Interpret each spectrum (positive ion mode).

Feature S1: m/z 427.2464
Strong (above 50% of base peak): 427.246 [precursor]. Medium (10-50%): 167.104 [C8H16NaO2+]; 189.016 [C8H6NaO4+]; 301.141 [C16H22NaO4+]; 315.121 [C16H20NaO5+]. Weak (below 10%): 81.070 [C6H9+]; 83.086 [C6H11+]; 87.044 [C4H7O2+]; 94.898; 95.086 [C7H11+]; 101.060 [C5H9O2+]; 109.101 [C8H13+]; 251.244; 313.272.
Annotation: C24H36NaO5+; most likely C24H36O5 as [M+Na]+. No structure assigned. Likely class: Benzene and substituted derivatives. RT = 7.1 min.
Structure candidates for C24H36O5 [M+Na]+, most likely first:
CCCCC(CC)COC(=O)c1ccccc1C(=O)OCC(CC)CCC(C)=O (in silico) (0.08)
2-O-octanoyl 1-O-octyl benzene-1,2-dicarboxylate, CCCCCCCCOC(=O)c1ccccc1C(=O)OC(=O)CCCCCCC (0.05)
other (0.87)

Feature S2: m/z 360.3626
Strong (above 50% of base peak): 91.054 [C7H7+]; 360.362 [precursor]. Medium (10-50%): 268.300 [C18H38N+]. Weak (below 10%): 119.086; 179.941; 251.193; 268.329.
Annotation: Ion formula C25H46N+; adduct and structure open. Likely class: Benzene and substituted derivatives. RT = 7.2 min

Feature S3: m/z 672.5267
Strong (above 50% of base peak): 89.060 [C4H9O2+]. Medium (10-50%): 85.101 [C6H13+]; 87.044 [C4H7O2+]; 133.086 [C6H13O3+]. Weak (below 10%): 83.086 [C6H11+]; 97.101 [C7H13+]; 111.117; 117.091 [C6H13O2+]; 177.112 [C8H17O4+]; 329.303; 655.503.
Annotation: C34H74NO11+; most likely C34H70O11 as [M+NH4]+. No structure assigned. Likely class: Organooxygen compounds. RT = 7.2 min

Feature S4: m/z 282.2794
Strong (above 50% of base peak): 83.086 [C6H11+]; 97.101 [C7H13+]; 282.279 [precursor]. Medium (10-50%): 81.070 [C6H9+]; 95.086 [C7H11+]; 100.076 [C5H10NO+]; 109.101 [C8H13+]; 111.080 [C7H11O+]; 111.117 [C8H15+]; 114.092 [C6H12NO+]; 121.101 [C9H13+]; 135.117 [C10H15+]; 247.242 [C18H31+]; 265.253 [C18H33O+].
Annotation: FA 18:1 amide, C18H35NO, [M+H]+ (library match). Compound class: fatty acid amide. RT = 7.2 min

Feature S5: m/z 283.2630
Strong (above 50% of base peak): 81.070 [C6H9+]; 83.086 [C6H11+]; 95.086 [C7H11+]; 97.101 [C7H13+]; 107.085 [C8H11+]; 121.101 [C9H13+]; 135.117 [C10H15+]; 149.133 [C11H17+]; 219.211 [C16H27+]; 237.221 [C16H29O+]; 283.263 [precursor]. Medium (10-50%): 93.070 [C7H9+]; 97.065 [C6H9O+]; 163.148.
Annotation: Ion formula C18H35O2+; adduct and structure open. RT = 7.3 min

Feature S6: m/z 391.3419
Strong (above 50% of base peak): 89.060. Medium (10-50%): 85.101 [C6H13+]; 133.086; 149.024; 195.123 [C8H19O5+]. Weak (below 10%): 107.070; 109.065 [C7H9O+]; 125.015; 166.823; 177.112; 359.846.
Annotation: Ion formula C22H47O5+; adduct and structure open. Likely class: Organooxygen compounds. RT = 7.3 min

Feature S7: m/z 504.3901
Strong (above 50% of base peak): 83.086 [C6H11+]; 213.112 [C11H17O4+]; 469.353 [C27H49O6+]. Medium (10-50%): 85.101 [C6H13+]; 95.086 [C7H11+]; 109.101 [C8H13+]; 111.080 [C7H11O+]; 157.086 [C8H13O3+]; 175.097 [C8H15O4+]; 231.123 [C11H19O5+]; 313.273 [C19H37O3+]. Weak (below 10%): 81.070 [C6H9+]; 123.117 [C9H15+]; 129.091 [C7H13O2+].
Annotation: C27H54NO7+; most likely C27H50O7 as [M+NH4]+. No structure assigned. Likely class: Glycerolipids. RT = 7.6 min

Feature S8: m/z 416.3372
Strong (above 50% of base peak): 97.065 [C6H9O+]; 125.060 [C7H9O2+]; 143.070 [C7H11O3+]. Medium (10-50%): 81.070 [C6H9+]; 85.101 [C6H13+]; 95.086 [C7H11+]; 109.101 [C8H13+]; 239.237 [C16H31O+]. Weak (below 10%): 83.086 [C6H11+]; 97.101 [C7H13+]; 115.075 [C6H11O2+]; 123.117 [C9H15+]; 381.300 [C23H41O4+]; 399.310 [C23H43O5+].
Annotation: Ion formula C23H46NO5+; adduct and structure open. Likely class: Fatty Acyls. RT = 7.7 min

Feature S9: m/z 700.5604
Strong (above 50% of base peak): 89.060 [C4H9O2+]. Medium (10-50%): 85.101 [C6H13+]; 87.044 [C4H7O2+]; 133.086 [C6H13O3+]; 177.112 [C8H17O4+]. Weak (below 10%): 83.086 [C6H11+]; 97.101 [C7H13+]; 111.117 [C8H15+]; 113.035; 117.091 [C6H13O2+]; 336.839; 372.335; 683.538; 700.563 [precursor].
Annotation: C36H78NO11+; most likely C36H74O11 as [M+NH4]+. No structure assigned. Likely class: Organooxygen compounds. RT = 7.8 min.
Structure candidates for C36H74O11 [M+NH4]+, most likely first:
CCCCCCCCCCCCCCCCOCCOCCOCCOCCOCCOCCOCCOCCOCCOCCO (0.50)
other (0.50)

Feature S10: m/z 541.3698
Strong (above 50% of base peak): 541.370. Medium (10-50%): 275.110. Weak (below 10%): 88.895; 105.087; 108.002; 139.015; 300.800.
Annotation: Unknown. RT = 8.0 min

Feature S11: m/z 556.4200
Strong (above 50% of base peak): 163.112 [C11H15O+]; 227.128 [C12H19O4+]; 313.274 [C19H37O3+]; 521.383 [C31H53O6+]. Medium (10-50%): 81.070 [C6H9+]; 83.086 [C6H11+]; 93.070 [C7H9+]; 95.086 [C7H11+]; 107.085 [C8H11+]; 135.117 [C10H15+]; 145.101 [C11H13+]; 181.122 [C11H17O2+]; 283.154 [C15H23O5+]. Weak (below 10%): 121.101 [C9H13+].
Annotation: C31H58NO7+; most likely C31H54O7 as [M+NH4]+. No structure assigned. Likely class: Glycerolipids. RT = 8.0 min

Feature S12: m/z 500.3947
Strong (above 50% of base peak): 209.117 [C12H17O3+]; 465.358 [C28H49O5+]. Medium (10-50%): 81.070 [C6H9+]; 101.060 [C5H9O2+]; 109.101 [C8H13+]; 125.060 [C7H9O2+]; 149.096 [C10H13O+]; 163.112 [C11H15O+]; 167.107 [C10H15O2+]; 191.107 [C12H15O2+]. Weak (below 10%): 95.085 [C7H11+]; 107.085 [C8H11+]; 121.101 [C9H13+]; 197.117 [C11H17O3+].
Annotation: Ion formula C28H54NO6+; adduct and structure open. RT = 8.0 min

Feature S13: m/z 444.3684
Strong (above 50% of base peak): 97.065 [C6H9O+]; 125.060 [C7H9O2+]; 143.070 [C7H11O3+]. Medium (10-50%): 81.070 [C6H9+]; 85.101 [C6H13+]; 95.085 [C7H11+]; 97.101 [C7H13+]; 109.101 [C8H13+]; 113.060 [C6H9O2+]; 267.268 [C18H35O+]; 409.328. Weak (below 10%): 123.117 [C9H15+]; 401.220; 427.341 [C25H47O5+].
Annotation: C25H50NO5+; most likely C25H46O5 as [M+NH4]+. No structure assigned. Likely class: Fatty Acyls. RT = 8.2 min

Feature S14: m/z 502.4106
Strong (above 50% of base peak): 109.101 [C8H13+]; 229.143 [C12H21O4+]; 313.274 [C19H37O3+]; 467.373 [C28H51O5+]. Medium (10-50%): 81.070 [C6H9+]; 83.086 [C6H11+]; 85.101 [C6H13+]; 95.086 [C7H11+]; 155.107 [C9H15O2+]; 173.118 [C9H17O3+]. Weak (below 10%): 91.055 [C7H7+]; 119.085 [C9H11+]; 137.096 [C9H13O+]; 239.238.
Annotation: Ion formula C28H56NO6+; adduct and structure open. Likely class: Glycerolipids. RT = 8.2 min

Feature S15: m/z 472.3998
Strong (above 50% of base peak): 95.049 [C6H7O+]. Medium (10-50%): 111.080 [C7H11O+]; 113.060 [C6H9O2+]; 153.091 [C9H13O2+]. Weak (below 10%): 83.049 [C5H7O+]; 93.070 [C7H9+]; 95.086; 389.417.
Annotation: The ion is best explained as C27H54NO5+. RT = 8.3 min

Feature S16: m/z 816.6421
Strong (above 50% of base peak): 89.060 [C4H9O2+]. Medium (10-50%): 85.101 [C6H13+]; 87.044 [C4H7O2+]; 133.086 [C6H13O3+]. Weak (below 10%): 83.086 [C6H11+]; 97.101 [C7H13+]; 111.117; 117.091 [C6H13O2+]; 131.070 [C6H11O3+]; 177.112 [C8H17O4+]; 811.956.
Annotation: C42H90NO13+; most likely C42H86O13 as [M+NH4]+. No structure assigned. Likely class: Organooxygen compounds. RT = 8.3 min.
Structure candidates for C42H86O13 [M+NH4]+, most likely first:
CCCCCCCCCCCCCCCCCCOCCOCCOCCOCCOCCOCCOCCOCCOCCOCCOCCOCCO (0.30)
other (0.70)

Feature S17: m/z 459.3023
Strong (above 50% of base peak): 235.052 [C12H12O3P+]; 291.115 [C16H20O3P+]; 347.177 [C20H28O3P+]. Medium (10-50%): 403.240 [C24H36O3P+]. Weak (below 10%): 95.049.
Annotation: C28H44O3P+; most likely C28H43O3P as [M+H]+. No structure assigned. Likely class: Benzene and substituted derivatives. RT = 8.4 min.
Structure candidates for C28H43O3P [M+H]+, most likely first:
bis(2,4-ditert-butylphenyl) hydrogen phosphite, CC(C)(C)c1ccc(OP(O)Oc2ccc(C(C)(C)C)cc2C(C)(C)C)c(C(C)(C)C)c1 (0.49)
bis(3,5-ditert-butylphenyl) hydrogen phosphite, CC(C)(C)c1cc(OP(O)Oc2cc(C(C)(C)C)cc(C(C)(C)C)c2)cc(C(C)(C)C)c1 (0.03)
bis(3,4-ditert-butylphenyl) hydrogen phosphite, CC(C)(C)c1ccc(OP(O)Oc2ccc(C(C)(C)C)c(C(C)(C)C)c2)cc1C(C)(C)C (0.03)
other (0.45)

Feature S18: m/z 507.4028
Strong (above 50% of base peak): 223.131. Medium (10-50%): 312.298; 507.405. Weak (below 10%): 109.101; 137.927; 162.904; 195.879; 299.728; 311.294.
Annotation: No annotation. RT = 8.4 min

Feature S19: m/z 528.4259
Strong (above 50% of base peak): 167.107 [C10H15O2+]; 209.118 [C12H17O3+]. Medium (10-50%): 81.070 [C6H9+]; 101.060 [C5H9O2+]; 149.096 [C10H13O+]; 163.112 [C11H15O+]; 191.107 [C12H15O2+]; 227.128 [C12H19O4+]; 493.389 [C30H53O5+]. Weak (below 10%): 79.055 [C6H7+]; 99.044 [C5H7O2+]; 119.085 [C9H11+]; 129.055 [C6H9O3+]; 145.101 [C11H13+].
Annotation: C30H58NO6+; most likely C30H54O6 as [M+NH4]+. No structure assigned. RT = 8.4 min

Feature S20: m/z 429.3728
Strong (above 50% of base peak): 429.373 [precursor]. Medium (10-50%): 81.070 [C6H9+]; 95.086 [C7H11+]; 411.364 [C29H47O+]. Weak (below 10%): 107.086 [C8H11+]; 109.101 [C8H13+]; 119.085 [C9H11+]; 135.117 [C10H15+]; 145.101 [C11H13+]; 147.117 [C11H15+]; 157.101 [C12H13+]; 159.117 [C12H15+]; 175.112 [C12H15O+]; 393.352 [C29H45+].
Annotation: C29H49O2+; most likely C29H48O2 as [M+H]+. No structure assigned. Likely class: Steroids and steroid derivatives. RT = 8.5 min.
Structure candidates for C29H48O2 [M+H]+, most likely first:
CCC(CCC(C)C1CCC2C3C(=O)C=C4CC(O)CCC4(C)C3CCC12C)C(C)C (0.46)
Stigmastane-3,6-dione, CCC(CCC(C)C1CCC2C3CC(=O)C4CC(=O)CCC4(C)C3CCC12C)C(C)C (0.08)
CCC(CCC(C)C1CCC2C3C(C=O)=C4CC(O)CCC4(C)C3CCC12C)C(C)C (0.04)
CCC(CCC(C)C1CCC2C3C(=O)C(=O)C4CCCCC4(C)C3CCC12C)C(C)C (0.03)
other (0.39)

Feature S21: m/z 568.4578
Strong (above 50% of base peak): 153.091 [C9H13O2+]; 167.107 [C10H15O2+]; 183.102 [C10H15O3+]; 195.102 [C11H15O3+]. Medium (10-50%): 125.060 [C7H9O2+]; 125.096 [C8H13O+]; 133.101 [C10H13+]; 149.096 [C10H13O+]; 151.076 [C9H11O2+]; 151.112 [C10H15O+]; 165.091 [C10H13O2+]; 213.112 [C11H17O4+]; 277.180 [C17H25O3+]; 295.190 [C17H27O4+].
Annotation: C33H62NO6+; most likely C33H58O6 as [M+NH4]+. No structure assigned. RT = 8.5 min

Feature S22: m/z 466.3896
Strong (above 50% of base peak): 99.044 [C5H7O2+]; 105.070 [C8H9+]; 133.101 [C10H13+]. Medium (10-50%): 79.054 [C6H7+]; 101.060 [C5H9O2+]; 119.086 [C9H11+]; 142.078 [C11H10+•]; 147.117 [C11H15+]; 157.101 [C12H13+]; 175.112 [C12H15O+]; 193.123 [C12H17O2+]. Weak (below 10%): 91.054 [C7H7+]; 93.070 [C7H9+]; 332.228.
Annotation: Ion formula C28H52NO4+; adduct and structure open. RT = 8.6 min

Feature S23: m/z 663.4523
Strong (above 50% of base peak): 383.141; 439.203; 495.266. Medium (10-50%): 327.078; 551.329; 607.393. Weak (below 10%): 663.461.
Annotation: No annotation. RT = 8.6 min

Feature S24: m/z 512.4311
Strong (above 50% of base peak): 85.065 [C5H9O+]; 99.044 [C5H7O2+]; 133.101 [C10H13+]; 175.112 [C12H15O+]; 193.122 [C12H17O2+]. Medium (10-50%): 95.086 [C7H11+]; 101.060 [C5H9O2+]; 105.070 [C8H9+]; 113.060 [C6H9O2+]; 119.085 [C9H11+]; 147.117 [C11H15+]; 157.101 [C12H13+]; 165.127 [C11H17O+]; 211.133 [C12H19O3+].
Annotation: Ion formula probably C30H58NO5+. RT = 8.6 min

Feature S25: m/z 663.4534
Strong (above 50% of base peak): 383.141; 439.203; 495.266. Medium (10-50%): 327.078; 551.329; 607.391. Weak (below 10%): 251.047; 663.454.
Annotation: Unassigned. RT = 8.6 min

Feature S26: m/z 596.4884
Strong (above 50% of base peak): 153.091 [C9H13O2+]; 167.107 [C10H15O2+]; 183.102 [C10H15O3+]; 195.102 [C11H15O3+]. Medium (10-50%): 109.101 [C8H13+]; 125.060 [C7H9O2+]; 133.101 [C10H13+]; 149.096 [C10H13O+]; 151.112 [C10H15O+]; 165.091 [C10H13O2+]; 209.117 [C12H17O3+]; 213.112 [C11H17O4+]; 277.180 [C17H25O3+]; 295.191 [C17H27O4+].
Annotation: C35H66NO6+; most likely C35H62O6 as [M+NH4]+. No structure assigned. RT = 8.9 min

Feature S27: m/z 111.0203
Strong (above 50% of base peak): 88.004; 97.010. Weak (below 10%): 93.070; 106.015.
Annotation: Unassigned. RT = 9.4 min

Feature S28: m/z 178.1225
Strong (above 50% of base peak): 178.122 [precursor]. Medium (10-50%): 91.054 [C7H7+]; 119.049 [C8H7O+].
Annotation: Ion formula C11H16NO+; adduct and structure open. RT = 9.7 min

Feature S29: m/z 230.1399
Strong (above 50% of base peak): 230.140 [precursor]. Medium (10-50%): 124.087 [C6H10N3+]; 148.087 [C8H10N3+]. Weak (below 10%): 82.065 [C5H8N+]; 107.060 [C6H7N2+]; 149.082 [C7H9N4+]; 172.087 [C10H10N3+]; 189.113 [C10H13N4+]; 213.114 [C12H13N4+].
Annotation: Ion formula C12H16N5+; adduct and structure open. Likely class: Diazines. RT = 9.7 min

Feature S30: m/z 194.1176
Strong (above 50% of base peak): 135.044 [C8H7O2+]; 194.118 [precursor]. Medium (10-50%): 111.968; 129.979. Weak (below 10%): 88.953; 107.049 [C7H7O+]; 171.005.
Annotation: Ion formula C11H16NO2+; adduct and structure open. RT = 9.8 min.
Structure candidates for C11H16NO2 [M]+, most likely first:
(4-carboxyphenyl)methyl-trimethylazanium, C[N+](C)(C)Cc1ccc(C(=O)O)cc1 (0.32)
other (0.68)

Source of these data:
Source given for the study: Homo sapiens
MS platform: Q Exactive
Sample: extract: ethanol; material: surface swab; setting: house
Project: Homechem LCMS data
